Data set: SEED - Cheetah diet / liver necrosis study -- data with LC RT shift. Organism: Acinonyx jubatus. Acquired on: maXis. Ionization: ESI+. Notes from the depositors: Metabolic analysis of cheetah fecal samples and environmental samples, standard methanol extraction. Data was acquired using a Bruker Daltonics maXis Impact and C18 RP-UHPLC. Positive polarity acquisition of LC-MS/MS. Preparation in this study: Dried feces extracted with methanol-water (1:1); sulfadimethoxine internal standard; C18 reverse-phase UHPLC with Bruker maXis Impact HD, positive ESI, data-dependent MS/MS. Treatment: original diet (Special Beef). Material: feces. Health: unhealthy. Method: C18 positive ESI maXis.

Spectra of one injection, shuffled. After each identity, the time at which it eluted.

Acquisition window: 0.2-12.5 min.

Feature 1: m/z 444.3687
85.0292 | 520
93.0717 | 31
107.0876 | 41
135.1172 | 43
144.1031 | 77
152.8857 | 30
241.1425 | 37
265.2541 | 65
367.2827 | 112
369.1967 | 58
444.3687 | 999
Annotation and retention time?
Fragments are those of a acylcarnitine. Mass fits CAR 18:0;O, C25H49NO5, as [M+H]+. Only the carbons, unsaturation and extra oxygens of the chain are known. tR 6.2 min.
Fragment ions: 444.3687 C25H50NO5+ (precursor); 265.2541 C18H33O+ (C7H17NO4 lost); 144.1031 C7H14NO2+; 135.1172 C10H15+; 85.0292 C4H5O2+

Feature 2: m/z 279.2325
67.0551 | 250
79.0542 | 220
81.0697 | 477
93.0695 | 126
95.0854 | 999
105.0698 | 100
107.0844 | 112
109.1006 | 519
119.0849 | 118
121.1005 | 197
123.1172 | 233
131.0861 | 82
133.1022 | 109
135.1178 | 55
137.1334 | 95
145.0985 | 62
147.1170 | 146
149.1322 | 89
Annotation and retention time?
Ion formula C18H31O2+; adduct and structure open. Estimated probability 1.00. tR 6.7 min.
Fragment ions: 149.1322 C11H17+ (C7H14O2 lost); 147.1170 C11H15+ (C7H16O2 lost); 137.1334 C10H17+ (C8H14O2 lost); 135.1178 C10H15+ (C8H16O2 lost); 133.1022 C10H13+ (C8H18O2 lost); 131.0861 C10H11+ (C8H20O2 lost); 123.1172 C9H15+ (C9H16O2 lost); 121.1005 C9H13+ (C9H18O2 lost); 119.0849 C9H11+ (C9H20O2 lost); 109.1006 C8H13+ (C10H18O2 lost); 105.0698 C8H9+ (C10H22O2 lost); 95.0854 C7H11+ (C11H20O2 lost); 93.0695 C7H9+ (C11H22O2 lost); 81.0697 C6H9+ (C12H22O2 lost); 79.0542 C6H7+; 67.0551 C5H7+

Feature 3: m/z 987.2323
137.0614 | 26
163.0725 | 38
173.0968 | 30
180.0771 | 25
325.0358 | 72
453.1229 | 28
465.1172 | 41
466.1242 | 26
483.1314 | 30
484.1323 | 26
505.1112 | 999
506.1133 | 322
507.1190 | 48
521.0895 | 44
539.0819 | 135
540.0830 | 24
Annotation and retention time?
Ion formula C50H44NaO20+; adduct and structure open. Estimated probability 0.97. tR 4.7 min.
Fragment ions: 505.1112 C25H22NaO10+; 325.0358 C17H9O7+

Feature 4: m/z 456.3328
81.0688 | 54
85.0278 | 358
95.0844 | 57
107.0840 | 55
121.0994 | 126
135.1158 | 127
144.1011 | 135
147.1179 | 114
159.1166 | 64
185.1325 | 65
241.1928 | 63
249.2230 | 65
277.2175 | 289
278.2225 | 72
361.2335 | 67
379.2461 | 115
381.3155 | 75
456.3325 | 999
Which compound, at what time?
Level 3: CAR 18:2;O2 | C25H45NO6 | [M+H]+. tR 5.7 min.
Fragment ions: 456.3325 C25H46NO6+ (precursor); 277.2175 C18H29O2+ (C7H17NO4 lost); 249.2230 C17H29O+; 185.1325 C14H17+; 159.1166 C12H15+; 147.1179 C11H15+; 85.0278 C4H5O2+

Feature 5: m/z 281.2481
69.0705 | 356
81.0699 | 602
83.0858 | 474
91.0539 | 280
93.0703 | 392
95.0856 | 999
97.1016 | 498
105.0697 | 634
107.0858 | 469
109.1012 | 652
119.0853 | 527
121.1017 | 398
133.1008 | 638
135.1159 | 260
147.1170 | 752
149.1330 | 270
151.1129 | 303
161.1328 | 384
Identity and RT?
Ion formula C18H33O2+; adduct and structure open. Estimated probability 1.00. tR 7.0 min.
Fragment ions: 151.1129 C10H15O+ (C8H18O lost); 149.1330 C11H17+ (C7H16O2 lost); 147.1170 C11H15+ (C7H18O2 lost); 133.1008 C10H13+ (C8H20O2 lost); 121.1017 C9H13+ (C9H20O2 lost); 119.0853 C9H11+ (C9H22O2 lost); 109.1012 C8H13+ (C10H20O2 lost); 107.0858 C8H11+ (C10H22O2 lost); 105.0697 C8H9+ (C10H24O2 lost); 97.1016 C7H13+ (C11H20O2 lost); 95.0856 C7H11+ (C11H22O2 lost); 93.0703 C7H9+ (C11H24O2 lost); 91.0539 C7H7+ (C11H26O2 lost); 83.0858 C6H11+ (C12H22O2 lost); 81.0699 C6H9+; 69.0705 C5H9+

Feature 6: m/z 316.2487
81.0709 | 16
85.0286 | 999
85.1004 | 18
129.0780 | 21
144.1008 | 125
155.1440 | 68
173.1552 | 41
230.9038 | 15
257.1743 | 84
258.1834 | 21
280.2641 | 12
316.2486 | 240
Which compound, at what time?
acylcarnitine; CAR 10:0; C17H33NO4; [M+H]+. Branching and the place of the chain on the backbone are not determined. tR 5.2 min.
Fragment ions: 316.2486 C17H34NO4+ (precursor); 257.1743 C14H25O4+ (C3H9N lost); 155.1440 C10H19O+ (C7H15NO3 lost); 85.0286 C4H5O2+

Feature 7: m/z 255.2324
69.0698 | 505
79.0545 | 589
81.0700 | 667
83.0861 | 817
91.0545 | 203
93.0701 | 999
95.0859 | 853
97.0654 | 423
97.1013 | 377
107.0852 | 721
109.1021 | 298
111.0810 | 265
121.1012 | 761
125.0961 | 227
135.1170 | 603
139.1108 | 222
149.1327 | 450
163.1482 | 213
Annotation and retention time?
Ion formula C16H31O2+; adduct and structure open. Estimated probability 1.00. tR 6.7 min.
Fragment ions: 135.1170 C10H15+ (C6H16O2 lost); 125.0961 C8H13O+ (C8H18O lost); 121.1012 C9H13+ (C7H18O2 lost); 111.0810 C7H11O+ (C9H20O lost); 109.1021 C8H13+ (C8H18O2 lost); 107.0852 C8H11+ (C8H20O2 lost); 97.1013 C7H13+ (C9H18O2 lost); 97.0654 C6H9O+ (C10H22O lost); 95.0859 C7H11+ (C9H20O2 lost); 93.0701 C7H9+ (C9H22O2 lost); 91.0545 C7H7+ (C9H24O2 lost); 83.0861 C6H11+ (C10H20O2 lost); 81.0700 C6H9+ (C10H22O2 lost); 79.0545 C6H7+ (C10H24O2 lost); 69.0698 C5H9+ (C11H22O2 lost)

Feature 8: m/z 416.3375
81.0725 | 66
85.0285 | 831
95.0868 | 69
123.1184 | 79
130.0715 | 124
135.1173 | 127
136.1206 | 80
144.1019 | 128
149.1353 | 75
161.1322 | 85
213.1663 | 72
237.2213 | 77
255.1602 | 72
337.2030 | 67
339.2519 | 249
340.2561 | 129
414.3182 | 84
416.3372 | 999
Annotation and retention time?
Lipid: CAR 16:0;O (C23H45NO5, [M+H]+). The places of the oxygens and of any double bond are not determined. tR 5.7 min.
Fragment ions: 416.3372 C23H46NO5+ (precursor); 237.2213 C16H29O+ (C7H17NO4 lost); 161.1322 C12H17+; 144.1019 C7H14NO2+; 135.1173 C10H15+; 85.0285 C4H5O2+

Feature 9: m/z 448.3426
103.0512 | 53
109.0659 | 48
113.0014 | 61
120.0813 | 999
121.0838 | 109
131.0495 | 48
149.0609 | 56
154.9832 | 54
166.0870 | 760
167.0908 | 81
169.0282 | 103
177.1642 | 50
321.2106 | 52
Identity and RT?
Ion formula C27H46NO4+; adduct and structure open. Estimated probability 1.00. tR 7.5 min.
Fragment ions: 177.1642 C13H21+; 166.0870 C9H12NO2+; 149.0609 C9H9O2+; 131.0495 C9H7O+; 120.0813 C8H10N+; 109.0659 C7H9O+

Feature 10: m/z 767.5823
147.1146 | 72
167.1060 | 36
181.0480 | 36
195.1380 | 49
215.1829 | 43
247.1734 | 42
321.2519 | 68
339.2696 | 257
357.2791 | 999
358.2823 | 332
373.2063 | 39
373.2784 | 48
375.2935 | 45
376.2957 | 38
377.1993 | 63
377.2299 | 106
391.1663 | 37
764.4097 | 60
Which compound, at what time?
Ion formula C48H79O7+; adduct and structure open. This ion alone may not settle the call. Estimated probability 0.94. tR 5.9 min.
Fragment ions: 357.2791 C24H37O2+; 339.2696 C24H35O+; 195.1380 C12H19O2+

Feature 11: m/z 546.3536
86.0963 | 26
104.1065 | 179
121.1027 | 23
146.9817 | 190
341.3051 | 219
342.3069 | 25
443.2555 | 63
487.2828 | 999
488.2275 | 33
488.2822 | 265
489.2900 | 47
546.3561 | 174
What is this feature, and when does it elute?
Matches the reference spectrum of LPC 18:0: C26H54NO7P, ion [M+Na]+. The spectrum gives chain length, not branching or attachment site. tR 7.4 min.
Fragment ions: 546.3561 C26H54NNaO7P+ (precursor); 487.2828 C23H45NaO7P+ (C3H9N lost); 341.3051 C21H41O3+; 146.9817 C2H5NaO4P+; 104.1065 C5H14NO+; 86.0963 C5H12N+

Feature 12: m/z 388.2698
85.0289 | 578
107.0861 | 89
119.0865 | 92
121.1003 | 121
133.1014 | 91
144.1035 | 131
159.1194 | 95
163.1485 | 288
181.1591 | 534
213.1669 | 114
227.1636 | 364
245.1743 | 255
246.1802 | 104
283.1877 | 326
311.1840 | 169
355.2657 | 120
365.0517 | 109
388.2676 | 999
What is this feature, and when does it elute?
Lipid: CAR 13:1;O2 (C20H37NO6, [M+H]+). tR 4.6 min.
Fragment ions: 388.2676 C20H38NO6+ (precursor); 245.1743 C13H25O4+ (C7H13NO2 lost); 181.1591 C12H21O+; 163.1485 C12H19+; 133.1014 C10H13+; 119.0865 C9H11+; 107.0861 C8H11+; 85.0289 C4H5O2+

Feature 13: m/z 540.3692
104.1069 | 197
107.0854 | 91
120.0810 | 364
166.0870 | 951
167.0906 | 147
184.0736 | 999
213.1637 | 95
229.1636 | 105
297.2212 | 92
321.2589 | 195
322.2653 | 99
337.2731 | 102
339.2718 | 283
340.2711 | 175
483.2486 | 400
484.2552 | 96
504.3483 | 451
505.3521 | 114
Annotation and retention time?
C33H50NO5+ fits the precursor and fragments; [M+H]+ of C33H49NO5. Structure not assigned. tR 6.6 min.
Fragment ions: 504.3483 C33H46NO3+ (2 H2O lost); 321.2589 C24H33+; 297.2212 C21H29O+; 213.1637 C16H21+; 184.0736 C9H12O4+•; 166.0870 C9H12NO2+; 120.0810 C8H10N+; 107.0854 C8H11+; 104.1069 C5H14NO+
